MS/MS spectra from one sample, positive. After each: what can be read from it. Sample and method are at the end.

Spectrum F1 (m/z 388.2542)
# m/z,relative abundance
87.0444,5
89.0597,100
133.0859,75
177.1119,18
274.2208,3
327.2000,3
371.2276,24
Octaethylene glycol, OCCOCCOCCOCCOCCOCCOCCOCCO; C16H34O9, [M+NH4]+. No standard was run. Class: Organooxygen compounds. It comes off at 10 s.
Annotated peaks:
m/z 371.2276 C16H35O9+ (NH3 lost)
m/z 177.1119 C8H17O4+
m/z 133.0859 C6H13O3+
m/z 89.0597 C4H9O2+
m/z 87.0444 C4H7O2+
Possible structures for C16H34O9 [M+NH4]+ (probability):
Octaethylene glycol, OCCOCCOCCOCCOCCOCCOCCOCCO (0.90)
other (0.10)

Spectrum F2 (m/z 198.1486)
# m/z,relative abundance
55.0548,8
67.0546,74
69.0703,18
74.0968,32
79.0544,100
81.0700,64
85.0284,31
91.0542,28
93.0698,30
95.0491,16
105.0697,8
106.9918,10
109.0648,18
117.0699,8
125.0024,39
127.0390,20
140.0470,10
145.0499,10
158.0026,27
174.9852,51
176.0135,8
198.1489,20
Ion formula C11H20NO2+; adduct and structure open. It comes off at 44 s.
Annotated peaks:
m/z 198.1489 C11H20NO2+ (precursor)
m/z 117.0699 C9H9+ (C2H11NO2 lost)
m/z 109.0648 C7H9O+ (C4H11NO lost)
m/z 105.0697 C8H9+ (C3H11NO2 lost)
m/z 95.0491 C6H7O+
m/z 93.0698 C7H9+
m/z 91.0542 C7H7+
m/z 85.0284 C4H5O2+
m/z 81.0700 C6H9+
m/z 79.0544 C6H7+
m/z 74.0968 C4H12N+
m/z 69.0703 C5H9+
m/z 67.0546 C5H7+
m/z 55.0548 C4H7+

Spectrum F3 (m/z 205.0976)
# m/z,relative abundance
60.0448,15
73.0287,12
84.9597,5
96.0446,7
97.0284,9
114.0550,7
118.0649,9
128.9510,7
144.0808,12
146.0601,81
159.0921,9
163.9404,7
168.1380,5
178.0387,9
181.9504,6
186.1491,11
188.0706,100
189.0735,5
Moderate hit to Tryptophan, NC(Cc1c[nH]c2ccccc12)C(=O)O; C11H12N2O2 as [M+H]+. The formula is firmer than the structure. The spectrum does not separate it from O=C(O)CNCc1c[nH]c2ccccc12. Class: Organoheterocyclic compounds / Indoles and derivatives. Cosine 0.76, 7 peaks. It comes off at 56 s.
Annotated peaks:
m/z 188.0706 C11H10NO2+ (NH3 lost)
m/z 159.0921 C10H11N2+ (CH2O2 lost)
m/z 146.0601 C9H8NO+ (C2H5NO lost)
m/z 144.0808 C10H10N+ (CH3NO2 lost)
m/z 118.0649 C8H8N+ (C3H5NO2 lost)

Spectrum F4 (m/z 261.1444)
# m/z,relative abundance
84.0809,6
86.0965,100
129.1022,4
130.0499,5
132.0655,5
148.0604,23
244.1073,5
[M+H]+ of Leu-Glu (C11H20N2O5); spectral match. CC(C)CC(N)C(=O)NC(CCC(=O)O)C(=O)O Stereochemistry is not determined. It comes off at 25 s.
Annotated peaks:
m/z 148.0604 C5H10NO4+
m/z 130.0499 C5H8NO3+
m/z 129.1022 C6H13N2O+
m/z 86.0965 C5H12N+
m/z 84.0809 C5H10N+

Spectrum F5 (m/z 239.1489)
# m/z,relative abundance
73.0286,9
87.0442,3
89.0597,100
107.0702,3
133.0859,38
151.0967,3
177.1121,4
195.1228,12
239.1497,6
Ion formula C10H23O6+; adduct and structure open. Class: Organooxygen compounds. Possibly formed in the source. It comes off at 37 s.
Annotated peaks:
m/z 239.1497 C10H23O6+ (precursor)
m/z 195.1228 C8H19O5+ (C2H4O lost)
m/z 133.0859 C6H13O3+
m/z 89.0597 C4H9O2+
m/z 73.0286 C3H5O2+

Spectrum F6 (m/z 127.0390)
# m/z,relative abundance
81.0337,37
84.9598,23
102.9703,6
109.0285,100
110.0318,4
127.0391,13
Ion formula C6H7O3+; adduct and structure open. It comes off at 25 s.
Annotated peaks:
m/z 127.0391 C6H7O3+ (precursor)
m/z 109.0285 C6H5O2+ (H2O lost)
m/z 81.0337 C5H5O+ (CH2O2 lost)

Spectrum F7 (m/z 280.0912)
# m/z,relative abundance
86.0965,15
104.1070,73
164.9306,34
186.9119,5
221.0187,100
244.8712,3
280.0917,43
Glycero-3-phosphocholine, C[N+](C)(C)CCOP(=O)([O-])OCC(O)CO; C8H20NO6P, [M+Na]+. No standard was run. Class: Glycerophospholipids. It comes off at 16 s.
Annotated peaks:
m/z 280.0917 C8H20NNaO6P+ (precursor)
m/z 221.0187 C5H11NaO6P+ (C3H9N lost)
m/z 104.1070 C5H14NO+ choline
m/z 86.0965 C5H12N+
Possible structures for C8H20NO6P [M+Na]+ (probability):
Glycero-3-phosphocholine, C[N+](C)(C)CCOP(=O)([O-])OCC(O)CO (0.96)
other (0.04)

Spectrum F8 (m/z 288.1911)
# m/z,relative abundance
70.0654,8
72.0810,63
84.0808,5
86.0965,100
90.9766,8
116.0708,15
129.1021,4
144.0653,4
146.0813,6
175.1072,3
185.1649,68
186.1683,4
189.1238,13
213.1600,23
Ion C13H26N3O4+, likely [M+H]+ of C13H25N3O4; structure open. Class: Polypeptides. It comes off at 35 s.
Annotated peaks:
m/z 213.1600 C11H21N2O2+ (C2H5NO2 lost)
m/z 189.1238 C8H17N2O3+ (C5H9NO lost)
m/z 185.1649 C10H21N2O+
m/z 146.0813 C6H12NO3+
m/z 129.1021 C6H13N2O+
m/z 116.0708 C5H10NO2+
m/z 86.0965 C5H12N+
m/z 84.0808 C5H10N+
m/z 72.0810 C4H10N+
m/z 70.0654 C4H8N+
Possible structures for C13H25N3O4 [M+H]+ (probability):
Ile-Val-Gly, CCC(C)C(N)C(=O)NC(C(=O)NCC(=O)O)C(C)C (0.43)
Val-Ile-Gly, CCC(C)C(NC(=O)C(N)C(C)C)C(=O)NCC(=O)O (0.04)
other (0.53)

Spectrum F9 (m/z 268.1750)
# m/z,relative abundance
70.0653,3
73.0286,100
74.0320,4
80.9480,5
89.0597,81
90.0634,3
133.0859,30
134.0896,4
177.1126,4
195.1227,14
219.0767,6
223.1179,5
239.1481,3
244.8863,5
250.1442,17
Ion C11H26NO6+, likely [M+NH4]+ of C11H22O6; structure open. It comes off at 48 s.
Annotated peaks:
m/z 223.1179 C9H19O6+ (C2H7N lost)
m/z 195.1227 C8H19O5+ (C3H7NO lost)
m/z 133.0859 C6H13O3+
m/z 89.0597 C4H9O2+
m/z 73.0286 C3H5O2+
Possible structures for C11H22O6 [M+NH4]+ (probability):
CCOCCOCCOCCOCCOC=O (in silico) (0.10)
3-[2-[2-[2-(2-hydroxyethoxy)ethoxy]ethoxy]ethoxy]propanal, O=CCCOCCOCCOCCOCCO (0.09)
2-[2-[2-[2-(oxiran-2-ylmethoxy)ethoxy]ethoxy]ethoxy]ethanol, OCCOCCOCCOCCOCC1CO1 (0.04)
other (0.77)

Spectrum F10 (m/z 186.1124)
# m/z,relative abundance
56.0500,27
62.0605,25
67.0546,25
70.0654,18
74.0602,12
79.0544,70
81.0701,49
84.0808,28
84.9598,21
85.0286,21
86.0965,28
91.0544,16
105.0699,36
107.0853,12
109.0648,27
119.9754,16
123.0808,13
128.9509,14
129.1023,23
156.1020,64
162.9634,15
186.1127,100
Ion formula C9H16NO3+; adduct and structure open. It comes off at 24 s.
Annotated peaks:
m/z 186.1127 C9H16NO3+ (precursor)
m/z 156.1020 C8H14NO2+ (CH2O lost)
m/z 123.0808 C8H11O+ (CH5NO2 lost)
m/z 109.0648 C7H9O+ (C2H7NO2 lost)
m/z 107.0853 C8H11+ (CH5NO3 lost)
m/z 105.0699 C8H9+ (CH7NO3 lost)
m/z 91.0544 C7H7+ (C2H9NO3 lost)
m/z 86.0965 C5H12N+
m/z 85.0286 C4H5O2+
m/z 84.0808 C5H10N+
m/z 81.0701 C6H9+
m/z 79.0544 C6H7+
m/z 74.0602 C3H8NO+
m/z 70.0654 C4H8N+
m/z 67.0546 C5H7+
m/z 62.0605 C2H8NO+
m/z 56.0500 C3H6N+

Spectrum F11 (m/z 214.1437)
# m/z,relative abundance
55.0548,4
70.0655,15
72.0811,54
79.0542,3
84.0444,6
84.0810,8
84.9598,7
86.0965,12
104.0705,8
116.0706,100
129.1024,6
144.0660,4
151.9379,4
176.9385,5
Ion formula C11H20NO3+; adduct and structure open. Class: Carboxylic acids and derivatives. It comes off at 35 s.
Annotated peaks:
m/z 144.0660 C6H10NO3+ (C5H10 lost)
m/z 116.0706 C5H10NO2+ (C6H10O lost)
m/z 104.0705 C4H10NO2+
m/z 86.0965 C5H12N+
m/z 84.0810 C5H10N+
m/z 84.0444 C4H6NO+
m/z 72.0811 C4H10N+
m/z 70.0655 C4H8N+

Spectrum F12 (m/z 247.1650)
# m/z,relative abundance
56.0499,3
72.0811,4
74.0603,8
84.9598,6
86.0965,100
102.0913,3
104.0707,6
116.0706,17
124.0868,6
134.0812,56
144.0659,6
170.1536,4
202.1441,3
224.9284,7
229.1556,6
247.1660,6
Ion C11H23N2O4+, likely [M+H]+ of C11H22N2O4; structure open. Class: Carboxylic acids and derivatives. It comes off at 49 s.
Annotated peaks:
m/z 247.1660 C11H23N2O4+ (precursor)
m/z 229.1556 C11H21N2O3+ (H2O lost)
m/z 144.0659 C6H10NO3+
m/z 134.0812 C5H12NO3+
m/z 116.0706 C5H10NO2+
m/z 104.0707 C4H10NO2+
m/z 86.0965 C5H12N+
m/z 74.0603 C3H8NO+
Possible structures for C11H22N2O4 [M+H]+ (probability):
CCC(C)C(N)C(=O)NC(C(=O)OC)C(C)O (in silico) (0.10)
other (0.90)

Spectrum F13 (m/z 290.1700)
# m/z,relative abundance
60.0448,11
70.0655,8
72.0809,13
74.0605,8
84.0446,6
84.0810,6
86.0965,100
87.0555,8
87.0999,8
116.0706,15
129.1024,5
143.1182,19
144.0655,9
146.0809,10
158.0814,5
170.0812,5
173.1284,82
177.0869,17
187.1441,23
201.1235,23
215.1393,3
Ion C12H24N3O5+, likely [M+H]+ of C12H23N3O5; structure open. It comes off at 34 s.
Annotated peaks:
m/z 201.1235 C9H17N2O3+ (C3H7NO2 lost)
m/z 187.1441 C9H19N2O2+
m/z 177.0869 C6H13N2O4+
m/z 173.1284 C8H17N2O2+
m/z 170.0812 C8H12NO3+
m/z 158.0814 C7H12NO3+
m/z 146.0809 C6H12NO3+
m/z 144.0655 C6H10NO3+
m/z 143.1182 C7H15N2O+
m/z 129.1024 C6H13N2O+
m/z 116.0706 C5H10NO2+
m/z 87.0555 C3H7N2O+
m/z 86.0965 C5H12N+
m/z 84.0810 C5H10N+
m/z 84.0446 C4H6NO+
m/z 74.0605 C3H8NO+
m/z 72.0809 C4H10N+
m/z 70.0655 C4H8N+
m/z 60.0448 C2H6NO+
Possible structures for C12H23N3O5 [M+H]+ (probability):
Gly-Thr-Ile, CCC(C)C(NC(=O)C(NC(=O)CN)C(C)O)C(=O)O (0.08)
Ser-Ala-Ile, CCC(C)C(NC(=O)C(C)NC(=O)C(N)CO)C(=O)O (0.04)
Gly-Ile-Thr, CCC(C)C(NC(=O)CN)C(=O)NC(C(=O)O)C(C)O (0.04)
other (0.84)

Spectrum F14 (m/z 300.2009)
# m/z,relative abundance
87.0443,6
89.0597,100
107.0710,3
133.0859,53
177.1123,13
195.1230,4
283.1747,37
Hexaethylene glycol, OCCOCCOCCOCCOCCOCCO; C12H26O7, [M+NH4]+. No standard was run. Class: Organooxygen compounds. It comes off at 9 s.
Annotated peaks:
m/z 283.1747 C12H27O7+ (NH3 lost)
m/z 195.1230 C8H19O5+
m/z 133.0859 C6H13O3+
m/z 89.0597 C4H9O2+
m/z 87.0443 C4H7O2+
Possible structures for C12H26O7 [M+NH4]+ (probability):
Hexaethylene glycol, OCCOCCOCCOCCOCCOCCO (0.95)
other (0.05)

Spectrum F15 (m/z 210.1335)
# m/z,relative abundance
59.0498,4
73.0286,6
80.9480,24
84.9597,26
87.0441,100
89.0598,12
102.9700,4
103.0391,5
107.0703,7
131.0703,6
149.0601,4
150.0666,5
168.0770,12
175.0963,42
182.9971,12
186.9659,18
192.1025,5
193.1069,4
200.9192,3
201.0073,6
Ion C8H20NO5+, likely [M+NH4]+ of C8H16O5; structure open. It comes off at 11 s.
Annotated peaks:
m/z 193.1069 C8H17O5+ (NH3 lost)
m/z 175.0963 C8H15O4+ (H2O + NH3 lost)
m/z 131.0703 C6H11O3+ (C2H9NO2 lost)
m/z 107.0703 C4H11O3+
m/z 103.0391 C4H7O3+
m/z 89.0598 C4H9O2+
m/z 87.0441 C4H7O2+
m/z 73.0286 C3H5O2+
m/z 59.0498 C3H7O+
Possible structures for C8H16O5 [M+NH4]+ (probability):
2-[2-[2-(2-hydroxyethoxy)ethoxy]ethoxy]acetaldehyde, O=CCOCCOCCOCCO (0.09)
2-(2-hydroxyethoxy)ethyl 4-hydroxybutanoate, O=C(CCCO)OCCOCCO (0.09)
other (0.82)

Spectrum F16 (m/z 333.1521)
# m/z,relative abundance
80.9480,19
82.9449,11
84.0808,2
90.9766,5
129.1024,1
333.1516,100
No confident match or formula. It comes off at 14 s.

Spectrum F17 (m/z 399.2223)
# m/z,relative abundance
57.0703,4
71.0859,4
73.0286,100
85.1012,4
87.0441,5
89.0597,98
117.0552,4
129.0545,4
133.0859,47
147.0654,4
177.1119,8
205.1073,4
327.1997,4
Ion C17H35O10+, likely [M+H]+ of C17H34O10; structure open. It comes off at 13 s.
Annotated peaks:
m/z 177.1119 C8H17O4+
m/z 147.0654 C6H11O4+
m/z 133.0859 C6H13O3+
m/z 89.0597 C4H9O2+
m/z 87.0441 C4H7O2+
m/z 73.0286 C3H5O2+
Possible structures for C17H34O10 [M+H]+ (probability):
O=COCCOCCOCCOCCOCCOCCOCCOCCO (in silico) (0.17)
O=C(O)CCOCCOCCOCCOCCOCCOCCOCCO (0.15)
other (0.68)

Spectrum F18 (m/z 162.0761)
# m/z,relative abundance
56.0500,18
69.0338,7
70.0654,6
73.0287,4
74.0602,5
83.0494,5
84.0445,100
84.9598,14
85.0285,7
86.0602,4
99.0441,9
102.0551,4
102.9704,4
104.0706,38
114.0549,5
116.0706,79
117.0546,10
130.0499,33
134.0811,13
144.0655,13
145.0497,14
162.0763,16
Ion C6H12NO4+, likely [M+H]+ of C6H11NO4; structure open. It comes off at 21 s.
Annotated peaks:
m/z 162.0763 C6H12NO4+ (precursor)
m/z 145.0497 C6H9O4+ (NH3 lost)
m/z 144.0655 C6H10NO3+ (H2O lost)
m/z 134.0811 C5H12NO3+ (CO lost)
m/z 130.0499 C5H8NO3+ (CH4O lost)
m/z 117.0546 C5H9O3+ (CH3NO lost)
m/z 116.0706 C5H10NO2+ (CH2O2 lost)
m/z 114.0549 C5H8NO2+ (CH4O2 lost)
m/z 104.0706 C4H10NO2+ (C2H2O2 lost)
m/z 99.0441 C5H7O2+ (CH5NO2 lost)
m/z 86.0602 C4H8NO+ (C2H4O3 lost)
m/z 85.0285 C4H5O2+ (C2H7NO2 lost)
m/z 84.0445 C4H6NO+ (C2H6O3 lost)
m/z 83.0494 C5H7O+ (CH5NO3 lost)
m/z 74.0602 C3H8NO+ (C3H4O3 lost)
m/z 70.0654 C4H8N+ (C2H4O4 lost)
m/z 69.0338 C4H5O+ (C2H7NO3 lost)
m/z 56.0500 C3H6N+
Possible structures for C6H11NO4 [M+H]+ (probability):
Glutamic acid gamma methyl ester, COC(=O)CCC(N)C(=O)O (0.10)
Aminoadipate, NC(CCCC(=O)O)C(=O)O (0.06)
other (0.84)

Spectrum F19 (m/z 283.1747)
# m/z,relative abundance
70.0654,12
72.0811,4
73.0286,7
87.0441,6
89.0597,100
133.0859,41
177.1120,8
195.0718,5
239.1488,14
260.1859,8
Hexaethylene glycol, C12H26O7, [M+H]+, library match (level 2). SMILES OCCOCCOCCOCCOCCOCCO. Belongs to Organic oxygen compounds > Organooxygen compounds. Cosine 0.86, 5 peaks. It comes off at 41 s.
Annotated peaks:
m/z 239.1488 C10H23O6+ (C2H4O lost)
m/z 177.1120 C8H17O4+
m/z 133.0859 C6H13O3+
m/z 89.0597 C4H9O2+
m/z 87.0441 C4H7O2+

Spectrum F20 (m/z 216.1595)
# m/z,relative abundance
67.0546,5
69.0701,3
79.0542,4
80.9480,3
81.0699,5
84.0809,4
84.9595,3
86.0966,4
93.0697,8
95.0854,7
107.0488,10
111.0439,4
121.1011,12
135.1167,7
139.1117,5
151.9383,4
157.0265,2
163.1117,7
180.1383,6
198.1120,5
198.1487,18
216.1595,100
Ion C11H22NO3+, likely [M+H]+ of C11H21NO3; structure open. It comes off at 57 s.
Annotated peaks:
m/z 216.1595 C11H22NO3+ (precursor)
m/z 198.1487 C11H20NO2+ (H2O lost)
m/z 180.1383 C11H18NO+ (2 H2O lost)
m/z 163.1117 C11H15O+ (2 H2O + NH3 lost)
m/z 139.1117 C9H15O+ (C2H7NO2 lost)
m/z 135.1167 C10H15+ (CH7NO3 lost)
m/z 121.1011 C9H13+ (C2H9NO3 lost)
m/z 111.0439 C6H7O2+
m/z 107.0488 C7H7O+
m/z 95.0854 C7H11+
m/z 93.0697 C7H9+
m/z 86.0966 C5H12N+
m/z 84.0809 C5H10N+
m/z 81.0699 C6H9+
m/z 79.0542 C6H7+
m/z 69.0701 C5H9+
m/z 67.0546 C5H7+

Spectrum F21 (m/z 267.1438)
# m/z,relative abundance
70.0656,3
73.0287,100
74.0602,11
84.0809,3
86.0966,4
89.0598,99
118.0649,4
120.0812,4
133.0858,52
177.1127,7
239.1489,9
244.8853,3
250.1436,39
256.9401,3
Ion C11H23O7+, likely [M+H]+ of C11H22O7; structure open. Class: Carboxylic acids and derivatives. It comes off at 59 s.
Annotated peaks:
m/z 239.1489 C10H23O6+ (CO lost)
m/z 177.1127 C8H17O4+ (C3H6O3 lost)
m/z 133.0858 C6H13O3+
m/z 89.0598 C4H9O2+
m/z 73.0287 C3H5O2+
Possible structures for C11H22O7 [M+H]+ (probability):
O=COCCOCCOCCOCCOCCO (in silico) (0.22)
other (0.78)

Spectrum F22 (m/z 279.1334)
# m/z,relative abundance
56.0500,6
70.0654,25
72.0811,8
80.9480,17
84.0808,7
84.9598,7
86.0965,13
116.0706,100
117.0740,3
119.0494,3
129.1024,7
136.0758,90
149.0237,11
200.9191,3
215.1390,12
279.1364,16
C14H18N2O4, [M+H]+: tyrosyl-proline or an isomer (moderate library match). NC(Cc1ccc(O)cc1)C(=O)N1CCCC1C(=O)O. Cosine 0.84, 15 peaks. It comes off at 38 s.
Annotated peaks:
m/z 279.1364 C14H19N2O4+ (precursor)
m/z 149.0237 C8H5O3+
m/z 136.0758 C8H10NO+
m/z 119.0494 C8H7O+
m/z 116.0706 C5H10NO2+
m/z 86.0965 C5H12N+
m/z 84.0808 C5H10N+
m/z 72.0811 C4H10N+
m/z 70.0654 C4H8N+

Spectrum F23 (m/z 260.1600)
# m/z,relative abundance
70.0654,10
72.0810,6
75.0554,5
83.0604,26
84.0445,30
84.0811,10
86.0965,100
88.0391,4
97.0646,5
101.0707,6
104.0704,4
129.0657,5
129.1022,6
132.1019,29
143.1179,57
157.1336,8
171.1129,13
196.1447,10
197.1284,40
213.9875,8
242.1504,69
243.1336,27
Ion C11H22N3O4+, likely [M+H]+ of C11H21N3O4; structure open. Class: Carboxylic acids and derivatives. It comes off at 33 s.
Annotated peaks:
m/z 243.1336 C11H19N2O4+ (NH3 lost)
m/z 242.1504 C11H20N3O3+ (H2O lost)
m/z 197.1284 C10H17N2O2+ (CH5NO2 lost)
m/z 196.1447 C10H18N3O+ (CH2O2 + H2O lost)
m/z 171.1129 C8H15N2O2+ (C3H7NO2 lost)
m/z 157.1336 C8H17N2O+
m/z 143.1179 C7H15N2O+
m/z 132.1019 C6H14NO2+
m/z 129.1022 C6H13N2O+
m/z 129.0657 C5H9N2O2+
m/z 101.0707 C4H9N2O+
m/z 97.0646 C6H9O+
m/z 88.0391 C3H6NO2+
m/z 86.0965 C5H12N+
m/z 84.0811 C5H10N+
m/z 84.0445 C4H6NO+
m/z 83.0604 C4H7N2+
m/z 75.0554 C2H7N2O+
m/z 72.0810 C4H10N+
m/z 70.0654 C4H8N+
Possible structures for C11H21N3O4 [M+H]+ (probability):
Gln-Ile, CCC(C)C(NC(=O)C(N)CCC(N)=O)C(=O)O (0.10)
Gln-Leu, CC(C)CC(NC(=O)C(N)CCC(N)=O)C(=O)O (0.06)
other (0.84)

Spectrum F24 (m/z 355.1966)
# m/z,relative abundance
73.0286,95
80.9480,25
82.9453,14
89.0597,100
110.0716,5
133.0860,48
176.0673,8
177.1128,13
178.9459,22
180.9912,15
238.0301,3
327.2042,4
Ion C15H31O9+, likely [M+H]+ of C15H30O9; structure open. Class: Carboxylic acids and derivatives. It comes off at 20 s.
Annotated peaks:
m/z 177.1128 C8H17O4+
m/z 133.0860 C6H13O3+
m/z 89.0597 C4H9O2+
m/z 73.0286 C3H5O2+
Possible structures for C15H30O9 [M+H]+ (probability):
O=COCCOCCOCCOCCOCCOCCOCCO (in silico) (0.22)
other (0.78)

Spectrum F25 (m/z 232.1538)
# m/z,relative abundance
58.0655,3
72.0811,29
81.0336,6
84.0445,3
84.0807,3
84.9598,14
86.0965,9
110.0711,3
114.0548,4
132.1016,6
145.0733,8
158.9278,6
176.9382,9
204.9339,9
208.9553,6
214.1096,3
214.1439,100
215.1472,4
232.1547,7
Ion formula C11H22NO4+; adduct and structure open. It comes off at 59 s.
Annotated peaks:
m/z 232.1547 C11H22NO4+ (precursor)
m/z 214.1439 C11H20NO3+ (H2O lost)
m/z 132.1016 C6H14NO2+
m/z 86.0965 C5H12N+
m/z 81.0336 C5H5O+
m/z 72.0811 C4H10N+

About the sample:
Source given for the study: environmental samples
Instrument: Q Exactive
Preparation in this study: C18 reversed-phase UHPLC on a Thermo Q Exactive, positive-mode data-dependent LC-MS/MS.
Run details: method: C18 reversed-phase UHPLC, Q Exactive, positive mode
Project: EMP 500 Metabolomics
MassIVE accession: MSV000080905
